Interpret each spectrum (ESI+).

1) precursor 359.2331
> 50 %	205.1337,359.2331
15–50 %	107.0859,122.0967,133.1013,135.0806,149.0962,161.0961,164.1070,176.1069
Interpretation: Likely formula C21H30N2O3 ([M+H]+, ion C21H31N2O3+). tR 329 s.
Peaks: 359.2331 precursor | 205.1337 C12H17N2O+ loss of C9H14O2 | 176.1069 C11H14NO+ loss of C10H17NO2 | 164.1070 C10H14NO+ loss of C11H17NO2 | 161.0961 C11H13O+ loss of C10H18N2O2 | 149.0962 C10H13O+ | 122.0967 C8H12N+ | 107.0859 C8H11+

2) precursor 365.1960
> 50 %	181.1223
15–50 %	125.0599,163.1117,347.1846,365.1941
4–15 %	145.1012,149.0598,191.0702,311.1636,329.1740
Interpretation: Ion formula C20H29O6+; adduct and structure open. tR 326 s.
Peaks: 365.1941 precursor | 191.0702 C11H11O3+ loss of C9H18O3 | 181.1223 C11H17O2+ loss of C9H12O4 | 163.1117 C11H15O+ | 149.0598 C9H9O2+ | 125.0599 C7H9O2+

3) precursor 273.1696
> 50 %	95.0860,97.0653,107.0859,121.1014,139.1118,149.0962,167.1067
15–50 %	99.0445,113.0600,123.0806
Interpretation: Ion formula probably C14H25O5+. tR 335 s.
Peaks: 167.1067 C10H15O2+ loss of C4H10O3 | 149.0962 C10H13O+ loss of C4H12O4 | 139.1118 C9H15O+ loss of C5H10O4 | 113.0600 C6H9O2+ loss of C8H16O3 | 107.0859 C8H11+ loss of C6H14O5 | 99.0445 C5H7O2+ loss of C9H18O3 | 97.0653 C6H9O+ loss of C8H16O4 | 95.0860 C7H11+ loss of C7H14O5

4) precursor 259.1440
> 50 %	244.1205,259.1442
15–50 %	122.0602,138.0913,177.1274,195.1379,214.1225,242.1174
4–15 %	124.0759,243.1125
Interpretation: Likely formula C15H18N2O2 ([M+H]+, ion C15H19N2O2+). tR 352 s.
Peaks: 259.1442 precursor | 244.1205 C14H16N2O2+• | 243.1125 C14H15N2O2+ loss of CH4 | 242.1174 C15H16NO2+ loss of NH3 | 214.1225 C14H16NO+ loss of CH3NO | 177.1274 C12H17O+ loss of C3H2N2O | 138.0913 C8H12NO+ loss of C7H7NO | 124.0759 C7H10NO+ loss of C8H9NO | 122.0602 C7H8NO+ loss of C8H11NO

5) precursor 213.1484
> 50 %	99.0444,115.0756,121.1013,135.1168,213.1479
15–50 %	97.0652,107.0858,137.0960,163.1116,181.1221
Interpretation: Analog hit: 5-Dodecanolide | CCCCCCCC1CCCC(=O)O1 | [M+H]+ | delta +13.9793 | +O -H2. That gives C12H20O3 ([M+H]+). The formula is firmer than the structure. tR 360 s.
Peaks: 213.1479 precursor | 181.1221 C11H17O2+ loss of CH4O | 163.1116 C11H15O+ loss of CH6O2 | 115.0756 C6H11O2+ loss of C6H10O | 107.0858 C8H11+ loss of C4H10O3 | 99.0444 C5H7O2+ loss of C7H14O | 97.0652 C6H9O+ loss of C6H12O2

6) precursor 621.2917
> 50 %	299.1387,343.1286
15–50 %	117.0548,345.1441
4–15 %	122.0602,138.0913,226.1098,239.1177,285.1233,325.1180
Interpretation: Likely formula C33H40N4O8 ([M+H]+, ion C33H41N4O8+). tR 350 s.
Peaks: 343.1286 C18H19N2O5+ | 285.1233 C16H17N2O3+ | 239.1177 C15H15N2O+ | 226.1098 C14H14N2O+• | 138.0913 C8H12NO+ | 122.0602 C7H8NO+ | 117.0548 C5H9O3+
Candidates for C33H40N4O8 [M+H]+, with the chance of each: C=CC1=C(C)C(=O)NC1(O)Cc1[nH]c(Cc2[nH]c3c(c2C)C(=O)CC3=C2NC(C(=O)O)C(C)C2CCC(=O)O)c(CC)c1CO: 0.16 | C=CC1=C(C)C(=O)NC1(O)Cc1[nH]c(Cc2[nH]c3c(c2C)C(=O)CC3=C2NC(CC(=O)O)C(C)C2CC(=O)O)c(CC)c1CO: 0.04 | not listed: 0.80

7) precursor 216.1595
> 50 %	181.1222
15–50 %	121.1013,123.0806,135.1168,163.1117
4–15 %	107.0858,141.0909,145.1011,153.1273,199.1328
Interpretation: Likely formula C11H18O3 ([M+NH4]+, ion C11H22NO3+). tR 337 s.
Peaks: 199.1328 C11H19O3+ loss of NH3 | 181.1222 C11H17O2+ loss of H2O + NH3 | 163.1117 C11H15O+ loss of 2 H2O + NH3 | 153.1273 C10H17O+ loss of CH5NO2 | 141.0909 C8H13O2+ loss of C3H9NO | 107.0858 C8H11+ loss of C3H11NO3
Candidates for C11H18O3 [M+NH4]+, with the chance of each: 5-(6-oxoheptyl)oxolan-2-one, CC(=O)CCCCCC1CCC(=O)O1: 0.30 | undecane-2,5,10-trione, CC(=O)CCCCC(=O)CCC(C)=O: 0.12 | CC(=O)CCCCC1OC(=O)CC1C (in silico): 0.04 | not listed: 0.54

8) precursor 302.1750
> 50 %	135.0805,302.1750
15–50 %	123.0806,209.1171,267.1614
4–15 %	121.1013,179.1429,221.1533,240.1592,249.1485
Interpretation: Likely formula C18H20O3 ([M+NH4]+, ion C18H24NO3+). Class: Benzene and substituted derivatives. tR 357 s.
Peaks: 302.1750 precursor | 249.1485 C15H21O3+ loss of C3H3N | 221.1533 C14H21O2+ loss of C4H3NO | 209.1171 C12H17O3+ loss of C6H7N | 179.1429 C12H19O+ loss of C6H5NO2

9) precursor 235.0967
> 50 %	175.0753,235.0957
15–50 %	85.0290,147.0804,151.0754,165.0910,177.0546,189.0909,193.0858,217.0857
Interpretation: Ion formula C13H15O4+; adduct and structure open. tR 316 s.
Peaks: 235.0957 precursor | 217.0857 C13H13O3+ loss of H2O | 193.0858 C11H13O3+ loss of C2H2O | 189.0909 C12H13O2+ loss of CH2O2 | 177.0546 C10H9O3+ loss of C3H6O | 175.0753 C11H11O2+ loss of C2H4O2 | 165.0910 C10H13O2+ loss of C3H2O2 | 151.0754 C9H11O2+ loss of C4H4O2 | 147.0804 C10H11O+ loss of C3H4O3 | 85.0290 C4H5O2+ loss of C9H10O2

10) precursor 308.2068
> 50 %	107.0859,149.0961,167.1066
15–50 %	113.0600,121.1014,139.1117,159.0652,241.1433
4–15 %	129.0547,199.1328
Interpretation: Likely formula C14H26O6 ([M+NH4]+, ion C14H30NO6+). tR 335 s.
Peaks: 241.1433 C13H21O4+ loss of CH9NO2 | 199.1328 C11H19O3+ loss of C3H11NO3 | 167.1066 C10H15O2+ loss of C4H15NO4 | 159.0652 C7H11O4+ loss of C7H19NO2 | 149.0961 C10H13O+ loss of C4H17NO5 | 139.1117 C9H15O+ loss of C5H15NO5 | 129.0547 C6H9O3+ loss of C8H21NO3 | 113.0600 C6H9O2+ loss of C8H21NO4 | 107.0859 C8H11+

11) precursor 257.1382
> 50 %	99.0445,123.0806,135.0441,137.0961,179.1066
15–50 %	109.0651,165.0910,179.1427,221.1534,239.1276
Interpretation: Likely formula C13H20O5 ([M+H]+, ion C13H21O5+). tR 346 s.
Peaks: 239.1276 C13H19O4+ loss of H2O | 179.1427 C12H19O+ loss of CH2O4 | 179.1066 C11H15O2+ loss of C2H6O3 | 165.0910 C10H13O2+ loss of C3H8O3 | 135.0441 C8H7O2+ loss of C5H14O3 | 109.0651 C7H9O+ loss of C6H12O4 | 99.0445 C5H7O2+ loss of C8H14O3

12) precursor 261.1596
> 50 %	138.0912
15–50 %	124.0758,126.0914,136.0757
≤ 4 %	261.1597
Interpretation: Ion formula C15H21N2O2+; adduct and structure open. tR 345 s.
Peaks: 261.1597 precursor | 138.0912 C8H12NO+ loss of C7H9NO | 136.0757 C8H10NO+ loss of C7H11NO | 126.0914 C7H12NO+ loss of C8H9NO | 124.0758 C7H10NO+ loss of C8H11NO

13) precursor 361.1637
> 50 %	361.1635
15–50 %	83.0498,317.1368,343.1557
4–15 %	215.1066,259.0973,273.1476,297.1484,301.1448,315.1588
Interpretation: Ion formula C20H25O6+; adduct and structure open. tR 339 s.
Peaks: 361.1635 precursor | 343.1557 C20H23O5+ loss of H2O | 315.1588 C19H23O4+ loss of CH2O2 | 301.1448 C18H21O4+ loss of C2H4O2 | 297.1484 C19H21O3+ loss of CH2O2 + H2O | 259.0973 C15H15O4+ loss of C5H10O2 | 215.1066 C14H15O2+ loss of C6H10O4 | 83.0498 C5H7O+

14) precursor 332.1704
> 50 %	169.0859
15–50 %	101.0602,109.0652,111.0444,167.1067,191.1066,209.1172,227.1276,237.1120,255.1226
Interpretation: Likely formula C15H22O7 ([M+NH4]+, ion C15H26NO7+). tR 324 s.
Peaks: 255.1226 C13H19O5+ loss of C2H7NO2 | 237.1120 C13H17O4+ loss of C2H9NO3 | 227.1276 C12H19O4+ loss of C3H7NO3 | 209.1172 C12H17O3+ loss of C3H9NO4 | 191.1066 C12H15O2+ loss of C3H11NO5 | 169.0859 C9H13O3+ loss of C6H13NO4 | 167.1067 C10H15O2+ loss of C5H11NO5 | 111.0444 C6H7O2+ | 109.0652 C7H9O+ | 101.0602 C5H9O2+

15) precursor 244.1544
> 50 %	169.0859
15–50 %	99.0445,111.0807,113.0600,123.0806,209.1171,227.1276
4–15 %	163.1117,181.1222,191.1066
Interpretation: Ion formula C12H22NO4+; adduct and structure open. tR 315 s.
Peaks: 227.1276 C12H19O4+ loss of NH3 | 209.1171 C12H17O3+ loss of H2O + NH3 | 191.1066 C12H15O2+ loss of 2 H2O + NH3 | 181.1222 C11H17O2+ loss of CH5NO2 | 169.0859 C9H13O3+ loss of C3H9NO | 163.1117 C11H15O+ loss of CH7NO3 | 113.0600 C6H9O2+ loss of C6H13NO2 | 111.0807 C7H11O+ loss of C5H11NO3 | 99.0445 C5H7O2+ loss of C7H15NO2

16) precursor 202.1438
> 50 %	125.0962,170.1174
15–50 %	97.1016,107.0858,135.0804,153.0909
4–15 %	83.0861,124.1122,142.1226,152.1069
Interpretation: Ion formula C10H20NO3+; adduct and structure open. Class: Fatty Acyls. tR 328 s.
Peaks: 170.1174 C9H16NO2+ loss of CH4O | 153.0909 C9H13O2+ loss of CH7NO | 152.1069 C9H14NO+ loss of CH6O2 | 142.1226 C8H16NO+ loss of C2H4O2 | 125.0962 C8H13O+ loss of C2H7NO2 | 124.1122 C8H14N+ loss of C2H6O3 | 107.0858 C8H11+ loss of C2H9NO3 | 97.1016 C7H13+ loss of C3H7NO3 | 83.0861 C6H11+ loss of C4H9NO3

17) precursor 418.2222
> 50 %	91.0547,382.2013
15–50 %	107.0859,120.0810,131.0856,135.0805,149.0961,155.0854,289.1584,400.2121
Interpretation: Ion formula C23H32NO6+; adduct and structure open. tR 322 s.
Peaks: 400.2121 C23H30NO5+ loss of H2O | 382.2013 C23H28NO4+ loss of 2 H2O | 155.0854 C12H11+ | 149.0961 C10H13O+ | 131.0856 C10H11+ | 120.0810 C8H10N+ | 107.0859 C8H11+ | 91.0547 C7H7+

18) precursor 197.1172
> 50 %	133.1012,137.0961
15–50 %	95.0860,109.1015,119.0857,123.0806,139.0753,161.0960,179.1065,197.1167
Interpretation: Level 3: related to the [M+H-H2O]+ ion of 5-(6-Methyl-6-hydroxyheptyl)furan-2(5H)-one, CC(C)(O)CCCCCC1C=CC(=O)O1, with +O -CH2 (+1.9793 Da). That gives C11H17O3+. The link is tentative. tR 343 s.
Peaks: 197.1167 precursor | 179.1065 C11H15O2+ loss of H2O | 161.0960 C11H13O+ loss of 2 H2O | 139.0753 C8H11O2+ loss of C3H6O | 119.0857 C9H11+ loss of C2H6O3 | 109.1015 C8H13+ loss of C3H4O3 | 95.0860 C7H11+ loss of C4H6O3

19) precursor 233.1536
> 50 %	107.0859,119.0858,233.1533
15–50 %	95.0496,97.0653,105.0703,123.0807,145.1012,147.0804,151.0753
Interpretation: Ion formula C15H21O2+; adduct and structure open. tR 332 s.
Peaks: 233.1533 precursor | 151.0753 C9H11O2+ loss of C6H10 | 147.0804 C10H11O+ loss of C5H10O | 119.0858 C9H11+ loss of C6H10O2 | 107.0859 C8H11+ loss of C7H10O2 | 105.0703 C8H9+ loss of C7H12O2 | 97.0653 C6H9O+ loss of C9H12O | 95.0496 C6H7O+ loss of C9H14O

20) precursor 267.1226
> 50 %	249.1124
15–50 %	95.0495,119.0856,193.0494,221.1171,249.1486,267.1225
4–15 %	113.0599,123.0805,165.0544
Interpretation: Ion formula C14H19O5+; adduct and structure open. tR 350 s.
Peaks: 267.1225 precursor | 249.1124 C14H17O4+ loss of H2O | 221.1171 C13H17O3+ loss of CH2O2 | 193.0494 C10H9O4+ loss of C4H10O | 165.0544 C9H9O3+ loss of C5H10O2 | 119.0856 C9H11+ loss of C5H8O5 | 113.0599 C6H9O2+ loss of C8H10O3 | 95.0495 C6H7O+ loss of C8H12O4

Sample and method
Source given for the study: environmental samples
Mass spectrometer: Q Exactive
Material: seawater dissolved organic matter
Extract: PPL solid-phase extraction
Data set: Environmental Metabolomics from California Redtide April/May 2020
